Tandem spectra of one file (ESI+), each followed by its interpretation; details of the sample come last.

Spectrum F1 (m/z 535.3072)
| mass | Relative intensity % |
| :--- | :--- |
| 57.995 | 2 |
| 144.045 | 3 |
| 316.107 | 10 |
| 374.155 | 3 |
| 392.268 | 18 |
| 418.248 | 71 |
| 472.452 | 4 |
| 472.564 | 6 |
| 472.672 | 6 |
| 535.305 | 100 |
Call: No annotation. tR 73.7 min.

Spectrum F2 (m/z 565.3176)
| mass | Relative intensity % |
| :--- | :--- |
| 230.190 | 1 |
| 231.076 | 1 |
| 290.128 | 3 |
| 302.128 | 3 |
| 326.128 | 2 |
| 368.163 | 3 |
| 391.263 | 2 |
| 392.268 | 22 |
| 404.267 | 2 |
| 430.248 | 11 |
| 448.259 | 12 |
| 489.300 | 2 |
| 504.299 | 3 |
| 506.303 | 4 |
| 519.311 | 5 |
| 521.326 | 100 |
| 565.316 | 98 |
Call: Unassigned. tR 73.7 min.

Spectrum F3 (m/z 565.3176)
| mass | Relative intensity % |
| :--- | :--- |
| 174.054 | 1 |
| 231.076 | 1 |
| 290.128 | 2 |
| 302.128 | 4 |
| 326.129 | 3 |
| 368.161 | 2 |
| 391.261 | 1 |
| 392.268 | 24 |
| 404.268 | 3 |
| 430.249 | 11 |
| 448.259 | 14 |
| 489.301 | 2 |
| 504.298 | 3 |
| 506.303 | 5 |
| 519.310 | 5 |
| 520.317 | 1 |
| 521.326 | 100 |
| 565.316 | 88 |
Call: No annotation. tR 73.7 min.

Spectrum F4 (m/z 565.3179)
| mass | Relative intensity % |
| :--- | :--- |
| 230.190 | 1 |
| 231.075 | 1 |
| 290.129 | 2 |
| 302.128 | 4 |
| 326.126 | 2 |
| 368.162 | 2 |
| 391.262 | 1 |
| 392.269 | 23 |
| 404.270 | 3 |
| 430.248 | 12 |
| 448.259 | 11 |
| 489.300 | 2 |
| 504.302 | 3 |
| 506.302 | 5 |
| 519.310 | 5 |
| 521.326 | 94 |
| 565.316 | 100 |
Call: Unassigned. tR 73.7 min.

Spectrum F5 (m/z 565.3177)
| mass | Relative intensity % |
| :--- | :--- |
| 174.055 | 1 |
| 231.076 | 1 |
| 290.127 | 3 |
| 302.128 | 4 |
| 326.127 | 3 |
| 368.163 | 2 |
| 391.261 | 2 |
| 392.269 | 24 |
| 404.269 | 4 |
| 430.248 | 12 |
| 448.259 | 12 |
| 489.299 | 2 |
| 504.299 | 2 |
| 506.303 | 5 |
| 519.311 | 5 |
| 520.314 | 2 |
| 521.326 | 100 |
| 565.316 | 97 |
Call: No annotation. tR 73.7 min.

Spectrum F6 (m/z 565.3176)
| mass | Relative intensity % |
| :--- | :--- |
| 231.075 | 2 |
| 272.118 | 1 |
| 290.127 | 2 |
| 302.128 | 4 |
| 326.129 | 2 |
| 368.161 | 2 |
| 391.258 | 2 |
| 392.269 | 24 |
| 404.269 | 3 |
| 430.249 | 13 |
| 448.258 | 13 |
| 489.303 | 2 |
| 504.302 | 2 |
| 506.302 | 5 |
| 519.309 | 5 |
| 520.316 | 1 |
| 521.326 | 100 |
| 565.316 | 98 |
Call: No annotation. tR 73.8 min.

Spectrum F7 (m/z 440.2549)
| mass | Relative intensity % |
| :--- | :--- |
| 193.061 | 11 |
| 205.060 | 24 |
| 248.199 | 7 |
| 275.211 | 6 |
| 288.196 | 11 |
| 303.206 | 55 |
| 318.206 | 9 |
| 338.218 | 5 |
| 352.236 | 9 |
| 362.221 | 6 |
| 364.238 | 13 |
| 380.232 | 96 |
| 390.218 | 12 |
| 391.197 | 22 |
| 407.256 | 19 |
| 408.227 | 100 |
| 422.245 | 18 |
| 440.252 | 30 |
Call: Best formula C25H33N3O4 as [M+H]+; not identified further. tR 73.8 min.
Peak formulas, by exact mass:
- m/z 440.252 C25H34N3O4+ (precursor)
- m/z 422.245 C25H32N3O3+
- m/z 408.227 C24H30N3O3+
- m/z 390.218 C24H28N3O2+
- m/z 380.232 C23H30N3O2+
- m/z 364.238 C23H30N3O+
- m/z 362.221 C23H28N3O+
- m/z 352.236 C22H30N3O+
- m/z 318.206 C19H28NO3+
- m/z 303.206 C18H27N2O2+
- m/z 288.196 C18H26NO2+
- m/z 275.211 C17H27N2O+
- m/z 248.199 C16H26NO+
- m/z 205.060 C10H9N2O3+
- m/z 193.061 C9H9N2O3+

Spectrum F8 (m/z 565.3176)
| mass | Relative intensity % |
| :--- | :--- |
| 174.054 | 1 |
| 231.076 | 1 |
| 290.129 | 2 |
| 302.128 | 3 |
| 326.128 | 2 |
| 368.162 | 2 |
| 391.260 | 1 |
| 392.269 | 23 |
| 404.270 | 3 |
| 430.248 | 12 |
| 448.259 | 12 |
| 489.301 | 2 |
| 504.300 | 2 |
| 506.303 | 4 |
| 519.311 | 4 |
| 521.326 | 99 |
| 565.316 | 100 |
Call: No confident match or formula. tR 73.8 min.

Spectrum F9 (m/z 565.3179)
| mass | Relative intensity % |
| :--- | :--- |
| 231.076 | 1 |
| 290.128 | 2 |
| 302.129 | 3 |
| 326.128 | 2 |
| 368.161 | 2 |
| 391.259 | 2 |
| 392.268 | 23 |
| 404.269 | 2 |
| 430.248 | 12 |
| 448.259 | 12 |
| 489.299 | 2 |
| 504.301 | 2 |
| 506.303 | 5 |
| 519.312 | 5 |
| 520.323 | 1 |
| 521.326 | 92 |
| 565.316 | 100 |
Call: Unassigned. tR 73.8 min.

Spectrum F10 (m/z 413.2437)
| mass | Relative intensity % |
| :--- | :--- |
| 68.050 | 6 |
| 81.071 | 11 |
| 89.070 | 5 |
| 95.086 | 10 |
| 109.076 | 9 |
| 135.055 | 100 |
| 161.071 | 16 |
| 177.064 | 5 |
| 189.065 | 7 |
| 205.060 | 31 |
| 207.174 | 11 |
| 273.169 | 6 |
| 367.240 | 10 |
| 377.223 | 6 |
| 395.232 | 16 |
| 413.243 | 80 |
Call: Level 4: C24H32N2O4 | [M+H]+. tR 73.8 min.
Peak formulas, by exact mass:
- m/z 413.243 C24H33N2O4+ (precursor)
- m/z 395.232 C24H31N2O3+
- m/z 377.223 C24H29N2O2+
- m/z 367.240 C23H31N2O2+
- m/z 207.174 C14H23O+
- m/z 205.060 C10H9N2O3+
- m/z 189.065 C10H9N2O2+
- m/z 161.071 C9H9N2O+
- m/z 135.055 C7H7N2O+
- m/z 109.076 C6H9N2+
- m/z 95.086 C7H11+
- m/z 89.070 C3H9N2O+
- m/z 81.071 C6H9+
- m/z 68.050 C4H6N+

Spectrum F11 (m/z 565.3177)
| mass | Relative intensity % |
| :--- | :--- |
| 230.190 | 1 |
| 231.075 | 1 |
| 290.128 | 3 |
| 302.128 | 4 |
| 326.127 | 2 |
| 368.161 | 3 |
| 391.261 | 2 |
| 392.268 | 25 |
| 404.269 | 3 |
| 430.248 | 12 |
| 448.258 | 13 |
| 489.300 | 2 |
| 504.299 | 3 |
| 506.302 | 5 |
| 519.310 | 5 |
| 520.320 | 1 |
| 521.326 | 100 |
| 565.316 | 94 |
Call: No annotation. tR 73.8 min.

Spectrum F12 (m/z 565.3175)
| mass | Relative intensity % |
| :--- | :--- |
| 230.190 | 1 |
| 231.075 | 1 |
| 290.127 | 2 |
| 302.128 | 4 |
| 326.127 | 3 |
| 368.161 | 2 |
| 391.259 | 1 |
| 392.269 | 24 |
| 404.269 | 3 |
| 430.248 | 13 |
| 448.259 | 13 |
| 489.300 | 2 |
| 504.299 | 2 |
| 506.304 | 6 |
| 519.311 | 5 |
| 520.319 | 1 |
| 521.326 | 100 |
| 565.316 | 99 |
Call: No annotation. tR 73.9 min.

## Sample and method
Source: Streptomyces coelicolor
Mass spectrometer: Diones UltiMate 3000
Preparation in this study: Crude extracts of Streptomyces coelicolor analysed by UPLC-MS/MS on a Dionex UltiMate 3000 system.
Study: Streptomyces data August 2019
